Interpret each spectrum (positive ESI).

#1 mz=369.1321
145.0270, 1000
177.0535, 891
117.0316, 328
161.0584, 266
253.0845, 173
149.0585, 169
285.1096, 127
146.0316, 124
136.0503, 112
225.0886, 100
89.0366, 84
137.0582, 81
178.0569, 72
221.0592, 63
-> [M+H]+ of curcumin (C21H20O6); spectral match. COc1cc(C=CC(=O)CC(=O)C=Cc2ccc(O)c(OC)c2)ccc1O. Belongs to Phenylpropanoids and polyketides / Diarylheptanoids. RT = 5.6 min.
Annotated peaks: 285.1096 C17H17O4+ loss of C4H4O2 | 253.0845 C16H13O3+ loss of C5H8O3 | 225.0886 C15H13O2+ loss of C6H8O4 | 221.0592 C15H9O2+ loss of C6H12O4 | 177.0535 C10H9O3+ feruloyl acylium | 161.0584 C10H9O2+ | 149.0585 C9H9O2+ | 145.0270 C9H5O2+ | 137.0582 C8H9O2+ | 136.0503 C8H8O2+• | 117.0316 C8H5O+ | 89.0366 C7H5+

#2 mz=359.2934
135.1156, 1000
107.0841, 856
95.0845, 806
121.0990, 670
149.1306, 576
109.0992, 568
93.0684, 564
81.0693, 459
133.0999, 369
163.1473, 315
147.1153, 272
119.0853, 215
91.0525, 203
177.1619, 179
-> The ion is C24H39O2+. Class: Steroids and steroid derivatives. RT = 6.9 min.
Annotated peaks: 177.1619 C13H21+ loss of C11H18O2 | 163.1473 C12H19+ loss of C12H20O2 | 149.1306 C11H17+ | 147.1153 C11H15+ | 135.1156 C10H15+ | 133.0999 C10H13+ | 121.0990 C9H13+ | 119.0853 C9H11+ | 109.0992 C8H13+ | 107.0841 C8H11+ | 95.0845 C7H11+ | 93.0684 C7H9+ | 91.0525 C7H7+ | 81.0693 C6H9+

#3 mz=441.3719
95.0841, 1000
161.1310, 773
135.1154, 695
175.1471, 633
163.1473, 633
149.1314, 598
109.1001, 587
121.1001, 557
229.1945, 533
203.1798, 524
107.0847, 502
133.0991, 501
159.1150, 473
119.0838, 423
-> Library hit: Soyaspongenol C; C30H48O2; [M+H]+; CC1(C)C=CC2(C)CCC3(C)C(=CCC4C5(C)CCC(O)C(C)(CO)C5CCC43C)C2C1. Compound class: Prenol lipids. RT = 7.3 min.
Annotated peaks: 229.1945 C17H25+ | 175.1471 C13H19+ | 163.1473 C12H19+ | 161.1310 C12H17+ | 159.1150 C12H15+ | 149.1314 C11H17+ | 135.1154 C10H15+ | 133.0991 C10H13+ | 121.1001 C9H13+ | 119.0838 C9H11+ | 109.1001 C8H13+ | 107.0847 C8H11+ | 95.0841 C7H11+

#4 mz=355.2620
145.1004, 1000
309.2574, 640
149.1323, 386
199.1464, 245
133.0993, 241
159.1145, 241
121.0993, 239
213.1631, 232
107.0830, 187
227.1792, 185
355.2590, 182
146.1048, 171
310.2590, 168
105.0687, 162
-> The ion is C24H35O2+. Class: Steroids and steroid derivatives. May be an in-source fragment. RT = 5.7 min.
Annotated peaks: 355.2590 C24H35O2+ precursor | 213.1631 C16H21+ loss of C8H14O2 | 199.1464 C15H19+ loss of C9H16O2 | 159.1145 C12H15+ loss of C12H20O2 | 149.1323 C11H17+ | 145.1004 C11H13+ | 133.0993 C10H13+ | 121.0993 C9H13+ | 105.0687 C8H9+

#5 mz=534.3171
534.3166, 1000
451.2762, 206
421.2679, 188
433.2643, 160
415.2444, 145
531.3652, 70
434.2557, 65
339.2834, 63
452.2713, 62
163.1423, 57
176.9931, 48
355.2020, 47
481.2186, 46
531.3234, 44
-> C31H45NNaO5+; most likely C31H45NO5 as [M+Na]+. No structure assigned. Class: Steroids and steroid derivatives. Another ion of the same compound would help confirm this. RT = 7.0 min.
Annotated peaks: 534.3166 C31H45NNaO5+ precursor | 452.2713 C26H39NNaO4+ loss of C5H6O | 451.2762 C27H40NaO4+ loss of C4H5NO | 355.2020 C24H28NaO+ loss of C7H17NO4

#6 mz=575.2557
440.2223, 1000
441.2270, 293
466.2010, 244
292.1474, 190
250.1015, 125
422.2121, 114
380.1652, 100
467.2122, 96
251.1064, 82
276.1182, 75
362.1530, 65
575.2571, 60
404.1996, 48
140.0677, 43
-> Formula C33H35FN2O6, ion [M+H]+. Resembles para-Hydroxyatorvastatin (CC(C)c1c(C(=O)Nc2ccc(O)cc2)c(-c2ccccc2)c(-c2ccc(F)cc2)n1CCC(O)CC(O)CC(=O)O) but not peak for peak; possibly an isomer. Could also be ortho-Hydroxyatorvastatin (CC(C)c1c(C(=O)Nc2ccccc2O)c(-c2ccccc2)c(-c2ccc(F)cc2)n1CCC(O)CC(O)CC(=O)O). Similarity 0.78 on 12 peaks. RT = 5.7 min.
Annotated peaks: 422.2121 C29H27FN2+• | 292.1474 C20H19FN+ | 250.1015 C17H13FN+

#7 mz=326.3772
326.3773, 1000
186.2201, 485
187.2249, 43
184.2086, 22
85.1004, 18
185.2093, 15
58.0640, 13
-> [M]+ of C22H48N: Didecyl-dimethylammonium, CCCCCCCCCC[N+](C)(C)CCCCCCCCCC, or an isomer much like it. Class: Organonitrogen compounds. RT = 7.4 min.
Structure candidates for C22H48N [M]+, most likely first: Didecyl-dimethylammonium, CCCCCCCCCC[N+](C)(C)CCCCCCCCCC 0.96 | none of these 0.04
Annotated peaks: 326.3773 C22H48N+ precursor | 186.2201 C12H28N+ loss of C10H20

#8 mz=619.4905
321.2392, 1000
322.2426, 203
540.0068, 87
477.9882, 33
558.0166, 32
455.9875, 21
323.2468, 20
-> The ion is C36H68NaO6+. RT = 7.3 min

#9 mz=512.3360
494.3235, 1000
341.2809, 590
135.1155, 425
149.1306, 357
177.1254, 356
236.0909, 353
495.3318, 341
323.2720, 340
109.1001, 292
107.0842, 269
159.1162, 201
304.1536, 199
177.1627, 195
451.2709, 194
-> The ion is C31H46NO5+. Class: Steroids and steroid derivatives. RT = 7.0 min.
Annotated peaks: 495.3318 C31H45NO4+• | 494.3235 C31H44NO4+ loss of H2O | 451.2709 C28H37NO4+• | 341.2809 C24H37O+ loss of C7H9NO4 | 323.2720 C24H35+ loss of C7H11NO5 | 304.1536 C17H22NO4+ | 236.0909 C12H14NO4+ | 177.1627 C13H21+ | 177.1254 C12H17O+ | 159.1162 C12H15+ | 149.1306 C11H17+ | 135.1155 C10H15+ | 109.1001 C8H13+ | 107.0842 C8H11+

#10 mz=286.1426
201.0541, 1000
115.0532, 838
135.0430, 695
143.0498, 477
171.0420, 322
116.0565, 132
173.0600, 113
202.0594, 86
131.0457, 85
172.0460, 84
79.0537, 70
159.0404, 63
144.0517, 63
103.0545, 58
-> Piperine, C17H19NO3, [M+H]+, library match (level 2). SMILES O=C(C=CC=Cc1ccc2c(c1)OCO2)N1CCCCC1. Class: Alkaloids and derivatives. RT = 5.5 min.
Annotated peaks: 201.0541 C12H9O3+ loss of C5H11N | 171.0420 C11H7O2+ loss of C6H13NO | 135.0430 C8H7O2+ loss of C9H13NO | 115.0532 C9H7+ loss of C8H13NO3 | 103.0545 C8H7+ loss of C9H13NO3 | 79.0537 C6H7+

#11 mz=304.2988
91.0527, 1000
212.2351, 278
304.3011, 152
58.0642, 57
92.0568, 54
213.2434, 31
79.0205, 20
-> [M]+ of C21H38N: Benzododecinium, CCCCCCCCCCCC[N+](C)(C)Cc1ccccc1, or an isomer much like it. Class: Benzene and substituted derivatives. RT = 6.3 min.
Structure candidates for C21H38N [M]+, most likely first: Benzododecinium, CCCCCCCCCCCC[N+](C)(C)Cc1ccccc1 0.96 | none of these 0.04
Annotated peaks: 212.2351 C14H30N+ loss of C7H8 | 91.0527 C7H7+ | 58.0642 C3H8N+

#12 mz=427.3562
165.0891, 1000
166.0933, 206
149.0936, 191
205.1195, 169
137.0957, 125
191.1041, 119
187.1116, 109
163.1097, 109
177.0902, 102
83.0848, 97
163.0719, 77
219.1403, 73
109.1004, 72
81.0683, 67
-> The ion is C29H47O2+. Class: Prenol lipids. RT = 8.2 min.
Structure candidates for C29H46O2 [M+H]+, most likely first: CC(C)=CCCC(C)=CCCC(C)CCCC1(C)CCc2c(C)c(O)c(C)c(C)c2O1 0.48 | none of these 0.52
Annotated peaks: 205.1195 C13H17O2+ | 191.1041 C12H15O2+ | 177.0902 C11H13O2+ | 165.0891 C10H13O2+ | 163.1097 C11H15O+ | 149.0936 C10H13O+ | 137.0957 C9H13O+ | 109.1004 C8H13+ | 83.0848 C6H11+ | 81.0683 C6H9+

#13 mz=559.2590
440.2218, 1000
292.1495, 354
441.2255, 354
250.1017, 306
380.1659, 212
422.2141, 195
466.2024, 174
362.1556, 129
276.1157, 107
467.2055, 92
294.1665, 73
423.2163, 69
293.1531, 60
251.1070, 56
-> C33H36FN2O5+; most likely C33H35FN2O5 as [M+H]+. No structure assigned. Class: Pyrroles. RT = 5.9 min.
Annotated peaks: 380.1659 C26H21FN2+• | 276.1157 C19H15FN+ | 250.1017 C17H13FN+

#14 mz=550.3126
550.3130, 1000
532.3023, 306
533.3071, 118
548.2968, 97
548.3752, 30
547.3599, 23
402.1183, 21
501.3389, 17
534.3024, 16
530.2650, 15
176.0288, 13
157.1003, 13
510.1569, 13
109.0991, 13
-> C31H45NNaO6+; most likely C31H45NO6 as [M+Na]+. No structure assigned. Class: Steroids and steroid derivatives. RT = 6.2 min.
Structure candidates for C31H45NO6 [M+Na]+, most likely first: CC(CCC(=O)Nc1ccc(O)c(C(=O)O)c1)C1CCC2C3CCC4CC(O)CCC4(C)C3CC(O)C12C (in silico) 0.14 | CC(CCC(=O)Nc1ccc(O)c(C(=O)O)c1)C1CCC2C3C(O)CC4CC(O)CCC4(C)C3CCC12C 0.10 | none of these 0.76
Annotated peaks: 550.3130 C31H45NNaO6+ precursor | 532.3023 C31H43NNaO5+ loss of H2O | 157.1003 C12H13+ | 109.0991 C8H13+

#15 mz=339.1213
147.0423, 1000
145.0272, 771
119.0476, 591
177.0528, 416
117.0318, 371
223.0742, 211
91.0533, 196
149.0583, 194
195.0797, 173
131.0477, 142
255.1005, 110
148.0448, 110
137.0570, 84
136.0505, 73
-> Putatively Demethoxycurcumin (C20H18O5, [M+H]+): COc1cc(C=CC(=O)CC(=O)C=Cc2ccc(O)cc2)ccc1O Regioisomers cannot be ruled out by MS2. Belongs to Phenylpropanoids and polyketides > Diarylheptanoids. RT = 5.6 min.
Annotated peaks: 255.1005 C16H15O3+ loss of C4H4O2 | 223.0742 C15H11O2+ loss of C5H8O3 | 195.0797 C14H11O+ loss of C6H8O4 | 177.0528 C10H9O3+ feruloyl acylium | 149.0583 C9H9O2+ loss of C11H10O3 | 147.0423 C9H7O2+ coumaroyl acylium | 145.0272 C9H5O2+ loss of C11H14O3 | 131.0477 C9H7O+ | 119.0476 C8H7O+ | 117.0318 C8H5O+

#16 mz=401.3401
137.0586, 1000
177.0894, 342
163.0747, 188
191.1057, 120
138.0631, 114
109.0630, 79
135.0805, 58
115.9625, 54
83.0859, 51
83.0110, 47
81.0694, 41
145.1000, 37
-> The ion is C27H45O2+. Class: Prenol lipids. RT = 8.4 min.
Structure candidates for C27H44O2 [M+H]+, most likely first: CC(=CCCC1(C)CCc2cc(O)cc(C)c2O1)CCCC(C)CCCC(C)C 0.30 | none of these 0.70
Annotated peaks: 191.1057 C12H15O2+ | 177.0894 C11H13O2+ | 163.0747 C10H11O2+ | 137.0586 C8H9O2+ | 109.0630 C7H9O+ | 83.0859 C6H11+ | 83.0110 C4H3O2+ | 81.0694 C6H9+

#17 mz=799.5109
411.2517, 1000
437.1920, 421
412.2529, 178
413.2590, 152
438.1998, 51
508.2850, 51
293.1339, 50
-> The ion is C48H72NaO8+. Class: Steroids and steroid derivatives. RT = 5.8 min.
Annotated peaks: 411.2517 C26H35O4+

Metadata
Source: Homo sapiens
MS platform: maXis
Study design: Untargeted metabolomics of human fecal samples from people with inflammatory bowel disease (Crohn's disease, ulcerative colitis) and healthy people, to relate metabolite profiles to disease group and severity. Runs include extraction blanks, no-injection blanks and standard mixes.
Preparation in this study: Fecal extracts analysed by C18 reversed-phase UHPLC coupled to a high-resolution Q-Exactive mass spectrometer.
Clinical group: ulcerative colitis
Material: feces
Dataset: IBD Severity Part 2 Human Samples
Keywords: Human, IBD, Fecal, Serum
